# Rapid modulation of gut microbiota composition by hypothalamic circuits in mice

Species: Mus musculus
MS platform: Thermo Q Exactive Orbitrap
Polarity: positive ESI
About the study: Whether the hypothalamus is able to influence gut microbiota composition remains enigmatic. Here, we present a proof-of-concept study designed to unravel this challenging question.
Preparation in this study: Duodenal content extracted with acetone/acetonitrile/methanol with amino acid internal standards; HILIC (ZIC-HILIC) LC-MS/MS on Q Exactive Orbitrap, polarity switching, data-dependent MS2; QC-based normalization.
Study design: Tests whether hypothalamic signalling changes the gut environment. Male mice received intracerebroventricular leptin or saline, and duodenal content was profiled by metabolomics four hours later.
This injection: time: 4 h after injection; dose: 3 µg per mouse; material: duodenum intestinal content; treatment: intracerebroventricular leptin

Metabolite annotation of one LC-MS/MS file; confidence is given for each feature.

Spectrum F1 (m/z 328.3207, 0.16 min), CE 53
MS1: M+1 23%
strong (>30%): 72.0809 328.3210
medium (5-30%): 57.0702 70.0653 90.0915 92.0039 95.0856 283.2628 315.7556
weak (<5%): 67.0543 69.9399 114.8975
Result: Likely formula C20H41NO2 ([M+H]+, ion C20H42NO2+). Class: Fatty Acyls.
Chance of each structure for C20H41NO2 [M+H]+: 0.16 2-(dimethylamino)ethyl hexadecanoate, CCCCCCCCCCCCCCCC(=O)OCCN(C)C; 0.09 1-(dimethylamino)ethyl hexadecanoate, CCCCCCCCCCCCCCCC(=O)OC(C)N(C)C; 0.75 something else
Peaks: 328.3210 C20H42NO2+ precursor; 283.2628 C18H35O2+ loss of C2H7N; 95.0856 C7H11+; 90.0915 C4H12NO+; 72.0809 C4H10N+; 70.0653 C4H8N+; 67.0543 C5H7+; 57.0702 C4H9+

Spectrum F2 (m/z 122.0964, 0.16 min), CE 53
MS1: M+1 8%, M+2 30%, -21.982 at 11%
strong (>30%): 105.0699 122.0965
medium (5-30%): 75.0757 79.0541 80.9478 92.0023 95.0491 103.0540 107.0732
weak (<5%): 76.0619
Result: The ion is C8H12N+.
Peaks: 122.0965 C8H12N+ precursor; 105.0699 C8H9+ loss of NH3; 79.0541 C6H7+ loss of C2H5N

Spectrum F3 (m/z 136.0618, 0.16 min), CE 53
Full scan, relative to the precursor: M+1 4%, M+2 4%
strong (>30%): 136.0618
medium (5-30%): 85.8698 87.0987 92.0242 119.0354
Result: The ion is C5H6N5+. Class: Imidazopyrimidines.
Peaks: 136.0618 C5H6N5+ precursor; 119.0354 C5H3N4+ loss of NH3; 92.0242 C4H2N3+ loss of CH4N2

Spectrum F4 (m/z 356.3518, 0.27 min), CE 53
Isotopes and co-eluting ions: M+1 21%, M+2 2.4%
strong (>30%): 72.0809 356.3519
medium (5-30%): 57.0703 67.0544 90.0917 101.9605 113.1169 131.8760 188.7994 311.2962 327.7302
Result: Likely formula C22H45NO2 ([M+H]+, ion C22H46NO2+). Class: Fatty Acyls.
Chance of each structure for C22H45NO2 [M+H]+: 0.28 2-(dimethylamino)ethyl octadecanoate, CCCCCCCCCCCCCCCCCC(=O)OCCN(C)C; 0.04 1-(dimethylamino)ethyl octadecanoate, CCCCCCCCCCCCCCCCCC(=O)OC(C)N(C)C; 0.68 something else
Peaks: 356.3519 C22H46NO2+ precursor; 90.0917 C4H12NO+; 72.0809 C4H10N+; 67.0544 C5H7+; 57.0703 C4H9+

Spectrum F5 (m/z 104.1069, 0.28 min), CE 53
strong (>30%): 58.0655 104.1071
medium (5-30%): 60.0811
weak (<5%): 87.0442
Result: The ion is C5H14NO+. Class: Organonitrogen compounds.
Peaks: 104.1071 C5H14NO+ precursor; 60.0811 C3H10N+ loss of C2H4O; 58.0655 C3H8N+ loss of C2H6O

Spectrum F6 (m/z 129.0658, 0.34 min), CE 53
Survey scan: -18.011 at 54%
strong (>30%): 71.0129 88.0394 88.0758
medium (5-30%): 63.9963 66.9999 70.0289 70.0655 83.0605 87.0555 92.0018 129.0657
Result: The ion is C5H9N2O2+.
Peaks: 129.0657 C5H9N2O2+ precursor; 88.0394 C3H6NO2+ loss of C2H3N; 87.0555 C3H7N2O+ loss of C2H2O; 83.0605 C4H7N2+ loss of CH2O2; 71.0129 C3H3O2+ loss of C2H6N2; 70.0655 C4H8N+ loss of CHNO2; 70.0289 C3H4NO+ loss of C2H5NO

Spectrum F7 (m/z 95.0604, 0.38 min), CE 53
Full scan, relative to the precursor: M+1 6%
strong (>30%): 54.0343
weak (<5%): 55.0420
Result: The ion is C5H7N2+.
Peaks: 54.0343 C3H4N+ loss of C2H3N

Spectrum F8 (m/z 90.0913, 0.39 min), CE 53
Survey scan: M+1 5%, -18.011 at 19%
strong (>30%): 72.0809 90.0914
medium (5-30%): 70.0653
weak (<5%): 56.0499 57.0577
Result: The ion is C4H12NO+. Class: Organonitrogen compounds. Possibly formed in the source.
Peaks: 90.0914 C4H12NO+ precursor; 72.0809 C4H10N+ loss of H2O

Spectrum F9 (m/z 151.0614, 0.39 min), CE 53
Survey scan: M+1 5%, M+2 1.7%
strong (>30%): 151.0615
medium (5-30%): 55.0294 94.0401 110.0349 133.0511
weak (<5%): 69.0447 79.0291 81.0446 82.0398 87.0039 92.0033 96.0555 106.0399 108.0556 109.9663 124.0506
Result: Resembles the [M+H]+ spectrum of Hypoxanthine (O=c1[nH]cnc2[nH]cnc12, m/z 137.0458); the precursor differs by +CH2. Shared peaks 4, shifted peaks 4. That gives C6H6N4O ([M+H]+). The scaffold is a hypothesis.
Peaks: 151.0615 C6H7N4O+ precursor; 133.0511 C6H5N4+ loss of H2O; 124.0506 C5H6N3O+ loss of HCN; 110.0349 C4H4N3O+ loss of C2H3N; 108.0556 C5H6N3+ loss of HNCO; 106.0399 C5H4N3+ loss of CH3NO; 96.0555 C4H6N3+ loss of C2HNO; 94.0401 C4H4N3+ loss of C2H3NO; 82.0398 C3H4N3+ loss of C3H3NO; 81.0446 C4H5N2+ loss of C2H2N2O; 79.0291 C4H3N2+ loss of C2H4N2O; 69.0447 C3H5N2+ loss of C3H2N2O; 55.0294 C2H3N2+ loss of C4H4N2O

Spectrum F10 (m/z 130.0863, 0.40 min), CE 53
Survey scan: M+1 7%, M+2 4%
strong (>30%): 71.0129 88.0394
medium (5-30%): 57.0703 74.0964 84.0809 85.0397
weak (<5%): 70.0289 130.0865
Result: Likely formula C6H11NO2 ([M+H]+, ion C6H12NO2+).
Chance of each structure for C6H11NO2 [M+H]+: 0.09 CC(C)NC(=O)C=CO (in silico); 0.03 3-propoxyprop-2-enamide, CCCOC=CC(N)=O; 0.03 3-hydroxy-N-propylprop-2-enamide, CCCNC(=O)C=CO; 0.85 something else
Peaks: 130.0865 C6H12NO2+ precursor; 88.0394 C3H6NO2+ loss of C3H6; 84.0809 C5H10N+ loss of CH2O2; 74.0964 C4H12N+ loss of C2O2; 71.0129 C3H3O2+ loss of C3H9N; 57.0703 C4H9+ loss of C2H3NO2

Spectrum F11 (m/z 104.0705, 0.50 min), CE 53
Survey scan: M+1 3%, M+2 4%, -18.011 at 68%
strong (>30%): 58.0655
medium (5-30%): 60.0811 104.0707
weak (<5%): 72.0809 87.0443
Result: Likely formula C4H9NO2 ([M+H]+, ion C4H10NO2+). Class: Carboxylic acids and derivatives.
Chance of each structure for C4H9NO2 [M+H]+: 0.12 2-aminobutyric acid, CCC(N)C(=O)O; 0.07 Dimethylglycine, CN(C)CC(=O)O; 0.05 N-Ethylglycine, CCNCC(=O)O; 0.03 N-Methyl-alanine, CNC(C)C(=O)O; 0.73 something else
Peaks: 104.0707 C4H10NO2+ precursor; 60.0811 C3H10N+ loss of CO2; 58.0655 C3H8N+ loss of CH2O2

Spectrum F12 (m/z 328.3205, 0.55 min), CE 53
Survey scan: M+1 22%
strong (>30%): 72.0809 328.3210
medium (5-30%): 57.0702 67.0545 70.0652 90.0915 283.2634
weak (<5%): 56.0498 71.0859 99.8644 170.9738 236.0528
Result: Likely formula C20H41NO2 ([M+H]+, ion C20H42NO2+). Class: Fatty Acyls.
Chance of each structure for C20H41NO2 [M+H]+: 0.16 2-(dimethylamino)ethyl hexadecanoate, CCCCCCCCCCCCCCCC(=O)OCCN(C)C; 0.09 1-(dimethylamino)ethyl hexadecanoate, CCCCCCCCCCCCCCCC(=O)OC(C)N(C)C; 0.75 something else
Peaks: 328.3210 C20H42NO2+ precursor; 283.2634 C18H35O2+ loss of C2H7N; 90.0915 C4H12NO+; 72.0809 C4H10N+; 71.0859 C5H11+; 70.0652 C4H8N+; 67.0545 C5H7+; 57.0702 C4H9+; 56.0498 C3H6N+

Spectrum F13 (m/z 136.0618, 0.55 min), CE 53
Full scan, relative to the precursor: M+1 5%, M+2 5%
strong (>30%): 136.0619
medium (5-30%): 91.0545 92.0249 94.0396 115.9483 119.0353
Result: The ion is C5H6N5+.
Peaks: 136.0619 C5H6N5+ precursor; 119.0353 C5H3N4+ loss of NH3; 94.0396 C4H4N3+ loss of CH2N2; 92.0249 C4H2N3+ loss of CH4N2

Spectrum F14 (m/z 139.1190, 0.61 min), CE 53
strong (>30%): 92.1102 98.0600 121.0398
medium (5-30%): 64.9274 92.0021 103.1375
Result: Unknown.

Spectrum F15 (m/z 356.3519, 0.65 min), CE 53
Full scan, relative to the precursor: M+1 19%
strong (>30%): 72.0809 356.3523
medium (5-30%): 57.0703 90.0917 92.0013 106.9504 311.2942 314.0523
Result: Likely formula C22H45NO2 ([M+H]+, ion C22H46NO2+).
Chance of each structure for C22H45NO2 [M+H]+: 0.28 2-(dimethylamino)ethyl octadecanoate, CCCCCCCCCCCCCCCCCC(=O)OCCN(C)C; 0.04 1-(dimethylamino)ethyl octadecanoate, CCCCCCCCCCCCCCCCCC(=O)OC(C)N(C)C; 0.68 something else
Peaks: 356.3523 C22H46NO2+ precursor; 311.2942 C20H39O2+ loss of C2H7N; 90.0917 C4H12NO+; 72.0809 C4H10N+; 57.0703 C4H9+

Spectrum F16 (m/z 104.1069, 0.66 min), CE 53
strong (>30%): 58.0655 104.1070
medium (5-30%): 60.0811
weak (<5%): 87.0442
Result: The ion is C5H14NO+. Class: Organonitrogen compounds.
Peaks: 104.1070 C5H14NO+ precursor; 60.0811 C3H10N+ loss of C2H4O; 58.0655 C3H8N+ loss of C2H6O

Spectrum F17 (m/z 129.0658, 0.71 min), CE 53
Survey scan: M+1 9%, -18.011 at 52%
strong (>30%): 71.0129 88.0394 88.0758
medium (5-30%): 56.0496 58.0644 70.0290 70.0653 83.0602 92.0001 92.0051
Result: The ion is C5H9N2O2+.
Peaks: 88.0394 C3H6NO2+ loss of C2H3N; 83.0602 C4H7N2+ loss of CH2O2; 71.0129 C3H3O2+ loss of C2H6N2; 70.0653 C4H8N+ loss of CHNO2; 70.0290 C3H4NO+ loss of C2H5NO; 58.0644 C3H8N+ loss of C2HNO2; 56.0496 C3H6N+ loss of C2H3NO2

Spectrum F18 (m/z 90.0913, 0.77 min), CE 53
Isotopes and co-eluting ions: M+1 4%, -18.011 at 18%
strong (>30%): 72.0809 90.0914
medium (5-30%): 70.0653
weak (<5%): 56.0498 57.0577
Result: The ion is C4H12NO+. Class: Organonitrogen compounds. Possibly formed in the source.
Peaks: 90.0914 C4H12NO+ precursor; 72.0809 C4H10N+ loss of H2O

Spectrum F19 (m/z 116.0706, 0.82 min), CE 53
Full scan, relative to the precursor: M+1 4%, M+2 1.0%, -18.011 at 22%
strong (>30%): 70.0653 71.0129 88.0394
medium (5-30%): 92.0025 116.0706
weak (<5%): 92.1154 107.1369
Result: Likely formula C5H9NO2 ([M+H]+, ion C5H10NO2+).
Peaks: 116.0706 C5H10NO2+ precursor; 88.0394 C3H6NO2+ loss of C2H4; 71.0129 C3H3O2+ loss of C2H7N; 70.0653 C4H8N+ loss of CH2O2

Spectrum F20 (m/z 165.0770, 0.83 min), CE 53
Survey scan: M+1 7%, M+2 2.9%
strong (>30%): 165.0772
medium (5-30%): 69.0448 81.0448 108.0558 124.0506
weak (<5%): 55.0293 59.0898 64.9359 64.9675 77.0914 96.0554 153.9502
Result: The ion is C7H9N4O+.
Peaks: 165.0772 C7H9N4O+ precursor; 124.0506 C5H6N3O+ loss of C2H3N; 108.0558 C5H6N3+ loss of C2H3NO; 96.0554 C4H6N3+ loss of C3H3NO; 81.0448 C4H5N2+ loss of C3H4N2O; 69.0448 C3H5N2+ loss of C4H4N2O; 55.0293 C2H3N2+

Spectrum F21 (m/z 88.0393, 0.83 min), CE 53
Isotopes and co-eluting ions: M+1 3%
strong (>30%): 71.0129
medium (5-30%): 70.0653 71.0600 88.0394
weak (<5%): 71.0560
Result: The ion is C3H6NO2+.
Peaks: 88.0394 C3H6NO2+ precursor; 71.0129 C3H3O2+ loss of NH3

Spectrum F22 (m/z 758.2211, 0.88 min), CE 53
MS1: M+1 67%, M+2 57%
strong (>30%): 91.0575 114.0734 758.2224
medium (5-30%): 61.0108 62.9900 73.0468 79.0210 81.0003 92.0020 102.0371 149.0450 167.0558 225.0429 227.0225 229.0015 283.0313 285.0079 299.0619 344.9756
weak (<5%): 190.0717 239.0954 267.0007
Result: Unknown.

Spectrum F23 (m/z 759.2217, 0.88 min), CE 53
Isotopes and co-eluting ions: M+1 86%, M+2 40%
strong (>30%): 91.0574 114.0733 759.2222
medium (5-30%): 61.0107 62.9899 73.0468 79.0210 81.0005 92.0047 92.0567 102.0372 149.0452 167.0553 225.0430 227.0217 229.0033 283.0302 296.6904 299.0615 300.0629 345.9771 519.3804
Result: Not annotated.

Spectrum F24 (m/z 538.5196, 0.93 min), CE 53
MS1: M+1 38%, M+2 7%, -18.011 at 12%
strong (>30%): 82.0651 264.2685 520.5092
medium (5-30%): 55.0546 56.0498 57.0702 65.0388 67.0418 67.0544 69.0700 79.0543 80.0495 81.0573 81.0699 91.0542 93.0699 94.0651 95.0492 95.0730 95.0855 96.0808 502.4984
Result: [M+H]+ of Cer 18:1;O2/16:0, C34H67NO3 (rule-based lipid annotation).
Peaks: 520.5092 C34H66NO2+ loss of H2O; 502.4984 C34H64NO+ loss of 2 H2O; 264.2685 C18H34N+; 96.0808 C6H10N+; 95.0855 C7H11+; 95.0492 C6H7O+; 94.0651 C6H8N+; 93.0699 C7H9+; 91.0542 C7H7+; 82.0651 C5H8N+; 81.0699 C6H9+; 80.0495 C5H6N+; 79.0543 C6H7+; 69.0700 C5H9+; 67.0544 C5H7+; 65.0388 C5H5+; 57.0702 C4H9+; 56.0498 C3H6N+; 55.0546 C4H7+

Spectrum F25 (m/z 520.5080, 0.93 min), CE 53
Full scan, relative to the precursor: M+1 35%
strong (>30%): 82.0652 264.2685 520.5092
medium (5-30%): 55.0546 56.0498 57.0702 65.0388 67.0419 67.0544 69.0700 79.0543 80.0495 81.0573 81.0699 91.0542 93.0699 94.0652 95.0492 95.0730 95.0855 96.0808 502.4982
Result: The ion is C34H66NO2+. Class: Sphingolipids.
Peaks: 520.5092 C34H66NO2+ precursor; 502.4982 C34H64NO+ loss of H2O; 264.2685 C18H34N+; 96.0808 C6H10N+; 95.0855 C7H11+; 95.0492 C6H7O+; 94.0652 C6H8N+; 93.0699 C7H9+; 91.0542 C7H7+; 82.0652 C5H8N+; 81.0699 C6H9+; 80.0495 C5H6N+; 79.0543 C6H7+; 69.0700 C5H9+; 67.0544 C5H7+; 65.0388 C5H5+; 57.0702 C4H9+; 56.0498 C3H6N+; 55.0546 C4H7+
